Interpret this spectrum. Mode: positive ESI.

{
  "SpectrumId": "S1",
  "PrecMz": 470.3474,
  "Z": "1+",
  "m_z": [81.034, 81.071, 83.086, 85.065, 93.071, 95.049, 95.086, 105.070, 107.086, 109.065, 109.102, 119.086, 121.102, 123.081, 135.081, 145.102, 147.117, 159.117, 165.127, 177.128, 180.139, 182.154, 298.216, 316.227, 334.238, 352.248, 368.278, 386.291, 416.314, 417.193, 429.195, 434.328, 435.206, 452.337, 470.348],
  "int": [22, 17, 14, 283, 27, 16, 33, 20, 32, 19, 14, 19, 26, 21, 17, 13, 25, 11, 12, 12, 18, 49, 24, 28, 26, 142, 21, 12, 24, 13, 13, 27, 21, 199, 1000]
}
Composition C26H48NO6+; not identified further. Retention time: 393 s.
Fragment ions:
470.348 = precursor
452.337 = C26H46NO5+ (H2O lost)
434.328 = C26H44NO4+ (2 H2O lost)
386.291 = C21H40NO5+ (C5H8O lost)
352.248 = C20H34NO4+
182.154 = C11H20NO+
180.139 = C11H18NO+
177.128 = C12H17O+
165.127 = C11H17O+
159.117 = C12H15+
147.117 = C11H15+
145.102 = C11H13+
135.081 = C9H11O+
123.081 = C8H11O+
121.102 = C9H13+
119.086 = C9H11+
109.102 = C8H13+
109.065 = C7H9O+
107.086 = C8H11+
105.070 = C8H9+
95.086 = C7H11+
95.049 = C6H7O+
93.071 = C7H9+
85.065 = C5H9O+
83.086 = C6H11+
81.071 = C6H9+
81.034 = C5H5O+

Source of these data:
Source given for the study: environmental samples
MS platform: Q Exactive
Preparation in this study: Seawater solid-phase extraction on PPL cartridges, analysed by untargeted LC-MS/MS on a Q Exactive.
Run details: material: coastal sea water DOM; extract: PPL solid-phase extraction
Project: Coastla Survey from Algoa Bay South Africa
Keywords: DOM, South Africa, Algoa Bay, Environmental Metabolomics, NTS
